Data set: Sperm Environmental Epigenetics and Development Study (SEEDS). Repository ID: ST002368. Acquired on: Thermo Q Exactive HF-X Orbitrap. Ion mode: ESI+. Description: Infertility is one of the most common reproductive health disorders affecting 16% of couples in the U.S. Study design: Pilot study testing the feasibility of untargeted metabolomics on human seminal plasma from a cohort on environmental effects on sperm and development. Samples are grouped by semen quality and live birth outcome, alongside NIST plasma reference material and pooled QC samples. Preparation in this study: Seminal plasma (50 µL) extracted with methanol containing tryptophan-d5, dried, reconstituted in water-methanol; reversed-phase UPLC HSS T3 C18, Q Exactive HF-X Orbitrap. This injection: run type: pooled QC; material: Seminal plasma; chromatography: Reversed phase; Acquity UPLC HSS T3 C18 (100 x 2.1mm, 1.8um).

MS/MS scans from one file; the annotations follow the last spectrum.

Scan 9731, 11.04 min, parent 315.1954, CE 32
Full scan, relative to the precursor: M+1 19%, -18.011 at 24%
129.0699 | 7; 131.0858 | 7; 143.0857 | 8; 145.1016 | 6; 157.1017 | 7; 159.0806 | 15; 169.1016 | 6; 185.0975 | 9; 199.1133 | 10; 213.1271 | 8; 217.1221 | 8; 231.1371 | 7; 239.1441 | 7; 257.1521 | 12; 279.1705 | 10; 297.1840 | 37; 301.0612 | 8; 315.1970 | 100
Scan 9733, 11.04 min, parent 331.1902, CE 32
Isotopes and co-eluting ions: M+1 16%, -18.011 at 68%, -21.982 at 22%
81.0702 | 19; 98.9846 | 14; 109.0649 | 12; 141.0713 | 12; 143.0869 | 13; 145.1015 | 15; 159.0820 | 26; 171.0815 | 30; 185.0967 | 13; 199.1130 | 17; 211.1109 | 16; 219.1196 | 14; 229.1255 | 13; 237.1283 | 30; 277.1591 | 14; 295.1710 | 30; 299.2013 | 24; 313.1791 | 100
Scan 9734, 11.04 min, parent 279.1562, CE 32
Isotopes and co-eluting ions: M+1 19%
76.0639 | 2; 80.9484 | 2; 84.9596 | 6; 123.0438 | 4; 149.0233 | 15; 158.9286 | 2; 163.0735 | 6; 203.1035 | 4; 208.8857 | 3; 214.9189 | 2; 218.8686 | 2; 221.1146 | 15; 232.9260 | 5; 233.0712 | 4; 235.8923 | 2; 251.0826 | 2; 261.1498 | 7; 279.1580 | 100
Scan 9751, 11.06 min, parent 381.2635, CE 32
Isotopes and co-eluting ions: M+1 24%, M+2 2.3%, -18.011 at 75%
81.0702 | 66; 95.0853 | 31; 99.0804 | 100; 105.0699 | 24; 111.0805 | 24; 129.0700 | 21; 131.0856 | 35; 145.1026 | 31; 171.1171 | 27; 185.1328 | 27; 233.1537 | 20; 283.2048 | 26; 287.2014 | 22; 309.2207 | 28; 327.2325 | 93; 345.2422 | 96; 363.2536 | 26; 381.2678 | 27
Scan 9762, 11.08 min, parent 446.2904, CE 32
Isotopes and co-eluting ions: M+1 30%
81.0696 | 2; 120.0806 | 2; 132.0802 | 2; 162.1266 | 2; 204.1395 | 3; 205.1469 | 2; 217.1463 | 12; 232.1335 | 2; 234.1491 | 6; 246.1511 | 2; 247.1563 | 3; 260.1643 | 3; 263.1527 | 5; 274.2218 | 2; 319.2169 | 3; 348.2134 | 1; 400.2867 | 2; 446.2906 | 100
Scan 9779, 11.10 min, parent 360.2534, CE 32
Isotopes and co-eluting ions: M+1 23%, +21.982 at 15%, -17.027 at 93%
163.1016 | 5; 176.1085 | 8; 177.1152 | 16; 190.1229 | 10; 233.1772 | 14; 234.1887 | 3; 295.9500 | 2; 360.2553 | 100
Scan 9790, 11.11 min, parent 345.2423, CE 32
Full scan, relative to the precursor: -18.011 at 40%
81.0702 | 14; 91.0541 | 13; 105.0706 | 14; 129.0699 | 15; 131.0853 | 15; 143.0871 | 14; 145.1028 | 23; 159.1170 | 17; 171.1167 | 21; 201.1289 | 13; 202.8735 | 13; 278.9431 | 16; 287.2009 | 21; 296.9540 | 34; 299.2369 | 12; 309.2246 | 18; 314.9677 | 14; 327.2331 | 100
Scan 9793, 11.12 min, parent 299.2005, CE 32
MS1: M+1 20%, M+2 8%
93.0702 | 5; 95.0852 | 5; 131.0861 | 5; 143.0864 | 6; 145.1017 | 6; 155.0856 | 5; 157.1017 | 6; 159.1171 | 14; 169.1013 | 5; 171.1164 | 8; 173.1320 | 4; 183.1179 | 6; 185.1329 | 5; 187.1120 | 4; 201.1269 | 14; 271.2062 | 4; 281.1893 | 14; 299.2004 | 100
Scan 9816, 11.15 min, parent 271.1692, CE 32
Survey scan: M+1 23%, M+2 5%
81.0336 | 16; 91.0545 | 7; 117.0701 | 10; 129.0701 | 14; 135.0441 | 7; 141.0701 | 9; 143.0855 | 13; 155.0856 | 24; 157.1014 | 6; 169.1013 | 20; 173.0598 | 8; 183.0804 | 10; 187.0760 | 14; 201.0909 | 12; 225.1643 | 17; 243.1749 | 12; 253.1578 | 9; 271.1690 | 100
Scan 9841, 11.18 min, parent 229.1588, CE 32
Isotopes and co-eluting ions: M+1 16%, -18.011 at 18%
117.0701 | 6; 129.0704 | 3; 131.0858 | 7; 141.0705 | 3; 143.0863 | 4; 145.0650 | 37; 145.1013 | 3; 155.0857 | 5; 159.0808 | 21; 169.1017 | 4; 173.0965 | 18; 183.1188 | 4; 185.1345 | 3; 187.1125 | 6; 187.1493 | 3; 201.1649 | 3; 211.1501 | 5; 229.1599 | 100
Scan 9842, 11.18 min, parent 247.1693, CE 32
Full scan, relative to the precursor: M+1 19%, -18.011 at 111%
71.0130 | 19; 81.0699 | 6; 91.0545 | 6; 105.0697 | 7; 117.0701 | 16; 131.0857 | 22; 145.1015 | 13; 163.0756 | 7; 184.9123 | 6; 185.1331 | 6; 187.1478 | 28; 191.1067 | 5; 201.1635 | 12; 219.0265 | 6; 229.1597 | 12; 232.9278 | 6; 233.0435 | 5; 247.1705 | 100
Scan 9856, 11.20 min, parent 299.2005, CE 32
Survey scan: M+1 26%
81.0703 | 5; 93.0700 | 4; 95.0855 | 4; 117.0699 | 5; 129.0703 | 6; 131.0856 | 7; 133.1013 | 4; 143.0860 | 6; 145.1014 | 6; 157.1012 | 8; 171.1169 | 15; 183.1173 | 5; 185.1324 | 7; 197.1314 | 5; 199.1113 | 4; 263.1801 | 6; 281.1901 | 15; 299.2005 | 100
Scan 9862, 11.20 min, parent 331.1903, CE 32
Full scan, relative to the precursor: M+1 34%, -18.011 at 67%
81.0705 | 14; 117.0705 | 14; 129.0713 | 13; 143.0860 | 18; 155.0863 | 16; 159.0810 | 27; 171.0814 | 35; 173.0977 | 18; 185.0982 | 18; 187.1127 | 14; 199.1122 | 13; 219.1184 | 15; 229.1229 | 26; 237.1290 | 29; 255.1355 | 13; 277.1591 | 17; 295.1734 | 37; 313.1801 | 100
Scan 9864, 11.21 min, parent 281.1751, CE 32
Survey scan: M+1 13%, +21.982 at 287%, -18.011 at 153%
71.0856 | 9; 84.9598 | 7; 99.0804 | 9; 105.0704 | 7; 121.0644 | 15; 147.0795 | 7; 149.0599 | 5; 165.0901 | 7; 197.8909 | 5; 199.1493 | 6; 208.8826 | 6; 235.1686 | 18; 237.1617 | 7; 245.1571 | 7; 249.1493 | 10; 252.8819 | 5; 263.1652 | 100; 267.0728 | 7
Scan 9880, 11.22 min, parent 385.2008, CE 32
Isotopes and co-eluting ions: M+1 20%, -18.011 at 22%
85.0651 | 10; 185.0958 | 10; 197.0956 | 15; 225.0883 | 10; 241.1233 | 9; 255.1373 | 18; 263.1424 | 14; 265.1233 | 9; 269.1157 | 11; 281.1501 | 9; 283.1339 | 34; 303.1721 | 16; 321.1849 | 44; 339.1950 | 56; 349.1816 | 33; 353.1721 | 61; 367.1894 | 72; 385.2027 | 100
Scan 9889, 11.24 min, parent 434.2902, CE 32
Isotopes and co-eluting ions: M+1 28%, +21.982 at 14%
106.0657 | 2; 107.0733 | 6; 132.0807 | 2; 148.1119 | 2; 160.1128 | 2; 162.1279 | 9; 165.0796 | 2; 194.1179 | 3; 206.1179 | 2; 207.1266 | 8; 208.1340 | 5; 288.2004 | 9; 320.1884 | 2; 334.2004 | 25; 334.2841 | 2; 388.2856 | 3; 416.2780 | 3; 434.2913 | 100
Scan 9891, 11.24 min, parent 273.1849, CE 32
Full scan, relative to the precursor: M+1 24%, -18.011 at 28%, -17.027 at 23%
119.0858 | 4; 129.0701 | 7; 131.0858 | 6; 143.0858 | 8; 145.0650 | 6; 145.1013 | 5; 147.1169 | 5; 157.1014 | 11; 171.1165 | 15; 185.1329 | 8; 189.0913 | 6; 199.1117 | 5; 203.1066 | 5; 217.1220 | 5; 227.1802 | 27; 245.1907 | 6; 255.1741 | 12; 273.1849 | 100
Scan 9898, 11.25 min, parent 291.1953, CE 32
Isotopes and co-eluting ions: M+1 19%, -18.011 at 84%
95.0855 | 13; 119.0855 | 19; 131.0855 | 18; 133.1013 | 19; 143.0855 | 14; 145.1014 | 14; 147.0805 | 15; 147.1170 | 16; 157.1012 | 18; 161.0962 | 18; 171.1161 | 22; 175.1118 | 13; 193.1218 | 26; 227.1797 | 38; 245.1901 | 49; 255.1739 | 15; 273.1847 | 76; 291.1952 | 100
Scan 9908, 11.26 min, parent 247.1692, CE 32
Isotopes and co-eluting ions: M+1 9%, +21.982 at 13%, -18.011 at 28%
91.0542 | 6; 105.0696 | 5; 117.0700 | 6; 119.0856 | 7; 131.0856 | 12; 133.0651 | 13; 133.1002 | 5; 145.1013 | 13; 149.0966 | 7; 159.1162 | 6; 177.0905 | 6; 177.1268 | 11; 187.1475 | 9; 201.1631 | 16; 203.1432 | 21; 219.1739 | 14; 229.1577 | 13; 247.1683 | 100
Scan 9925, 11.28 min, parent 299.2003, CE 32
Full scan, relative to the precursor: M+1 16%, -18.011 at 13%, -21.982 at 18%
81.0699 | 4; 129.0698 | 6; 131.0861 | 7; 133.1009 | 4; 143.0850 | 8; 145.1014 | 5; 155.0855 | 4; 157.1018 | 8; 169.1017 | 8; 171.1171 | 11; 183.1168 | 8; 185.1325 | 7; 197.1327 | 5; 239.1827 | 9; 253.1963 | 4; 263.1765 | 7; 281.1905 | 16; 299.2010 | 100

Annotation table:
9731 (315.1954): The ion is C20H27O3+.
Possible structures for C20H28O4 [M+H-H2O]+ (probability): PGB3 (LMFA03010141), CCC=CCC(O)C=CC1=C(CC=CCCCC(=O)O)C(=O)CC1: 0.15; other: 0.85
Fragment ions: m/z 129.0699 C10H9+; m/z 131.0858 C10H11+; m/z 143.0857 C11H11+; m/z 145.1016 C11H13+; m/z 157.1017 C12H13+; m/z 159.0806 C11H11O+; m/z 169.1016 C13H13+; m/z 213.1271 C15H17O+; m/z 217.1221 C14H17O2+ loss of C6H10O; m/z 239.1441 C17H19O+ loss of C3H8O2; m/z 297.1840 C20H25O2+ loss of H2O; m/z 315.1970 C20H27O3+ precursor
9733 (331.1902): The ion is C20H27O4+.
Fragment ions: m/z 81.0702 C6H9+; m/z 109.0649 C7H9O+; m/z 145.1015 C11H13+; m/z 171.0815 C12H11O+; m/z 185.0967 C13H13O+; m/z 211.1109 C15H15O+; m/z 237.1283 C17H17O+ loss of C3H10O3; m/z 277.1591 C20H21O+ loss of 3 H2O; m/z 313.1791 C20H25O3+ loss of H2O
9734 (279.1562): Unknown.
9751 (381.2635): The ion is C22H37O5+.
Fragment ions: m/z 81.0702 C6H9+; m/z 95.0853 C7H11+; m/z 99.0804 C6H11O+; m/z 105.0699 C8H9+; m/z 111.0805 C7H11O+; m/z 129.0700 C10H9+; m/z 131.0856 C10H11+; m/z 171.1171 C13H15+; m/z 185.1328 C14H17+; m/z 233.1537 C15H21O2+; m/z 283.2048 C20H27O+ loss of C2H10O4; m/z 287.2014 C19H27O2+ loss of C3H10O3; m/z 309.2207 C22H29O+ loss of H8O4; m/z 327.2325 C22H31O2+ loss of 3 H2O; m/z 345.2422 C22H33O3+ loss of 2 H2O; m/z 363.2536 C22H35O4+ loss of H2O; m/z 381.2678 C22H37O5+ precursor
9762 (446.2904): The ion is C26H40NO5+. Confidence 0.91.
Fragment ions: m/z 81.0696 C6H9+; m/z 120.0806 C8H10N+; m/z 132.0802 C9H10N+; m/z 205.1469 C13H19NO+•; m/z 217.1463 C14H19NO+•; m/z 232.1335 C14H18NO2+; m/z 234.1491 C14H20NO2+; m/z 247.1563 C15H21NO2+•; m/z 260.1643 C16H22NO2+; m/z 263.1527 C15H21NO3+•; m/z 446.2906 C26H40NO5+ precursor
9779 (360.2534): The ion is C22H34NO3+.
Fragment ions: m/z 177.1152 C11H15NO+•; m/z 190.1229 C12H16NO+; m/z 233.1772 C15H23NO+•; m/z 360.2553 C22H34NO3+ precursor
9790 (345.2423): The ion is C22H33O3+. Confidence 1.00.
Fragment ions: m/z 81.0702 C6H9+; m/z 91.0541 C7H7+; m/z 105.0706 C8H9+; m/z 129.0699 C10H9+; m/z 131.0853 C10H11+; m/z 159.1170 C12H15+; m/z 171.1167 C13H15+; m/z 287.2009 C19H27O2+ loss of C3H6O; m/z 299.2369 C21H31O+ loss of CH2O2; m/z 327.2331 C22H31O2+ loss of H2O
9793 (299.2005): The ion is C20H27O2+.
Fragment ions: m/z 93.0702 C7H9+; m/z 95.0852 C7H11+; m/z 131.0861 C10H11+; m/z 143.0864 C11H11+; m/z 145.1017 C11H13+; m/z 155.0856 C12H11+; m/z 157.1017 C12H13+; m/z 159.1171 C12H15+; m/z 169.1013 C13H13+; m/z 171.1164 C13H15+; m/z 173.1320 C13H17+; m/z 183.1179 C14H15+; m/z 185.1329 C14H17+; m/z 187.1120 C13H15O+; m/z 201.1269 C14H17O+ loss of C6H10O; m/z 271.2062 C19H27O+ loss of CO; m/z 281.1893 C20H25O+ loss of H2O; m/z 299.2004 C20H27O2+ precursor
9816 (271.1692): The ion is C18H23O2+.
Fragment ions: m/z 81.0336 C5H5O+; m/z 91.0545 C7H7+; m/z 117.0701 C9H9+; m/z 129.0701 C10H9+; m/z 135.0441 C8H7O2+; m/z 141.0701 C11H9+; m/z 143.0855 C11H11+; m/z 155.0856 C12H11+; m/z 157.1014 C12H13+; m/z 169.1013 C13H13+; m/z 173.0598 C11H9O2+ loss of C7H14; m/z 183.0804 C13H11O+ loss of C5H12O; m/z 187.0760 C12H11O2+ loss of C6H12; m/z 201.0909 C13H13O2+ loss of C5H10; m/z 225.1643 C17H21+ loss of CH2O2; m/z 243.1749 C17H23O+ loss of CO; m/z 271.1690 C18H23O2+ precursor
9841 (229.1588): The ion is C16H21O+. Confidence 0.99.
Fragment ions: m/z 117.0701 C9H9+; m/z 129.0704 C10H9+; m/z 131.0858 C10H11+ loss of C6H10O; m/z 141.0705 C11H9+ loss of C5H12O; m/z 143.0863 C11H11+ loss of C5H10O; m/z 145.0650 C10H9O+ loss of C6H12; m/z 145.1013 C11H13+ loss of C5H8O; m/z 155.0857 C12H11+ loss of C4H10O; m/z 159.0808 C11H11O+ loss of C5H10; m/z 169.1017 C13H13+ loss of C3H8O; m/z 173.0965 C12H13O+ loss of C4H8; m/z 187.1125 C13H15O+ loss of C3H6; m/z 201.1649 C15H21+ loss of CO; m/z 229.1599 C16H21O+ precursor
9842 (247.1693): The ion is C16H23O2+.
Fragment ions: m/z 71.0130 C3H3O2+; m/z 81.0699 C6H9+; m/z 91.0545 C7H7+; m/z 105.0697 C8H9+; m/z 117.0701 C9H9+; m/z 131.0857 C10H11+; m/z 145.1015 C11H13+; m/z 163.0756 C10H11O2+ loss of C6H12; m/z 185.1331 C14H17+ loss of C2H6O2; m/z 187.1478 C14H19+ loss of C2H4O2; m/z 191.1067 C12H15O2+ loss of C4H8; m/z 201.1635 C15H21+ loss of CH2O2; m/z 229.1597 C16H21O+ loss of H2O; m/z 247.1705 C16H23O2+ precursor
9856 (299.2005): The ion is C20H27O2+. Confidence 1.00.
Fragment ions: m/z 81.0703 C6H9+; m/z 93.0700 C7H9+; m/z 95.0855 C7H11+; m/z 117.0699 C9H9+; m/z 129.0703 C10H9+; m/z 131.0856 C10H11+; m/z 133.1013 C10H13+; m/z 143.0860 C11H11+; m/z 145.1014 C11H13+; m/z 157.1012 C12H13+; m/z 171.1169 C13H15+; m/z 183.1173 C14H15+; m/z 185.1324 C14H17+; m/z 199.1113 C14H15O+; m/z 263.1801 C20H23+ loss of 2 H2O; m/z 281.1901 C20H25O+ loss of H2O; m/z 299.2005 C20H27O2+ precursor
9862 (331.1903): The ion is C20H27O4+.
Fragment ions: m/z 81.0705 C6H9+; m/z 117.0705 C9H9+; m/z 143.0860 C11H11+; m/z 155.0863 C12H11+; m/z 159.0810 C11H11O+; m/z 171.0814 C12H11O+; m/z 187.1127 C13H15O+; m/z 199.1122 C14H15O+; m/z 229.1229 C15H17O2+; m/z 277.1591 C20H21O+ loss of 3 H2O; m/z 313.1801 C20H25O3+ loss of H2O
9864 (281.1751): Ion C16H25O4+, likely [M+H]+ of C16H24O4; structure open.
Fragment ions: m/z 71.0856 C5H11+; m/z 99.0804 C6H11O+; m/z 105.0704 C8H9+; m/z 121.0644 C8H9O+; m/z 149.0599 C9H9O2+; m/z 165.0901 C10H13O2+; m/z 235.1686 C15H23O2+ loss of CH2O2; m/z 249.1493 C15H21O3+ loss of CH4O; m/z 263.1652 C16H23O3+ loss of H2O
9880 (385.2008): The ion is C23H29O5+.
Fragment ions: m/z 85.0651 C5H9O+; m/z 185.0958 C13H13O+; m/z 197.0956 C14H13O+; m/z 241.1233 C16H17O2+; m/z 255.1373 C17H19O2+; m/z 263.1424 C19H19O+; m/z 265.1233 C18H17O2+; m/z 283.1339 C18H19O3+; m/z 321.1849 C22H25O2+ loss of CH2O2 + H2O; m/z 339.1950 C22H27O3+ loss of CH2O2; m/z 367.1894 C23H27O4+ loss of H2O; m/z 385.2027 C23H29O5+ precursor
9889 (434.2902): The ion is C25H40NO5+.
Fragment ions: m/z 106.0657 C7H8N+; m/z 107.0733 C7H9N+•; m/z 132.0807 C9H10N+; m/z 148.1119 C10H14N+; m/z 160.1128 C11H14N+; m/z 162.1279 C11H16N+; m/z 194.1179 C11H16NO2+; m/z 206.1179 C12H16NO2+; m/z 208.1340 C12H18NO2+; m/z 334.2004 C19H28NO4+; m/z 388.2856 C24H38NO3+ loss of CH2O2; m/z 434.2913 C25H40NO5+ precursor
9891 (273.1849): The ion is C18H25O2+. Confidence 1.00.
Fragment ions: m/z 119.0858 C9H11+; m/z 129.0701 C10H9+; m/z 131.0858 C10H11+; m/z 143.0858 C11H11+; m/z 145.0650 C10H9O+; m/z 145.1013 C11H13+; m/z 147.1169 C11H15+; m/z 157.1014 C12H13+; m/z 171.1165 C13H15+; m/z 185.1329 C14H17+ loss of C4H8O2; m/z 189.0913 C12H13O2+ loss of C6H12; m/z 199.1117 C14H15O+ loss of C4H10O; m/z 203.1066 C13H15O2+ loss of C5H10; m/z 217.1220 C14H17O2+ loss of C4H8; m/z 227.1802 C17H23+ loss of CH2O2; m/z 245.1907 C17H25O+ loss of CO; m/z 255.1741 C18H23O+ loss of H2O; m/z 273.1849 C18H25O2+ precursor
9898 (291.1953): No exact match. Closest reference: parthenolide, C=C1C(=O)OC2C1CCC(C)=CCCC1(C)OC21 ([M+H]+ 249.1485), shifted by +42.0470 (+C3H6). Likely C18H26O3, observed as [M+H]+. The scaffold is a hypothesis.
Fragment ions: m/z 95.0855 C7H11+; m/z 119.0855 C9H11+; m/z 131.0855 C10H11+; m/z 133.1013 C10H13+; m/z 143.0855 C11H11+; m/z 145.1014 C11H13+; m/z 147.0805 C10H11O+; m/z 147.1170 C11H15+; m/z 157.1012 C12H13+; m/z 161.0962 C11H13O+; m/z 171.1161 C13H15+; m/z 175.1118 C12H15O+; m/z 193.1218 C12H17O2+ loss of C6H10O; m/z 227.1797 C17H23+ loss of CH2O2 + H2O; m/z 245.1901 C17H25O+ loss of CH2O2; m/z 255.1739 C18H23O+ loss of 2 H2O; m/z 273.1847 C18H25O2+ loss of H2O; m/z 291.1952 C18H27O3+ precursor
9908 (247.1692): The ion is C16H23O2+. Confidence 1.00.
Fragment ions: m/z 91.0542 C7H7+; m/z 105.0696 C8H9+; m/z 117.0700 C9H9+; m/z 119.0856 C9H11+; m/z 131.0856 C10H11+; m/z 133.0651 C9H9O+; m/z 145.1013 C11H13+; m/z 149.0966 C10H13O+ loss of C6H10O; m/z 159.1162 C12H15+ loss of C4H8O2; m/z 177.0905 C11H13O2+ loss of C5H10; m/z 177.1268 C12H17O+ loss of C4H6O; m/z 187.1475 C14H19+ loss of C2H4O2; m/z 201.1631 C15H21+ loss of CH2O2; m/z 203.1432 C14H19O+ loss of C2H4O; m/z 219.1739 C15H23O+ loss of CO; m/z 247.1683 C16H23O2+ precursor
9925 (299.2003): The ion is C20H27O2+.
Fragment ions: m/z 81.0699 C6H9+; m/z 129.0698 C10H9+; m/z 131.0861 C10H11+; m/z 133.1009 C10H13+; m/z 143.0850 C11H11+; m/z 145.1014 C11H13+; m/z 155.0855 C12H11+; m/z 157.1018 C12H13+; m/z 169.1017 C13H13+; m/z 171.1171 C13H15+; m/z 183.1168 C14H15+; m/z 185.1325 C14H17+; m/z 197.1327 C15H17+; m/z 281.1905 C20H25O+ loss of H2O; m/z 299.2010 C20H27O2+ precursor
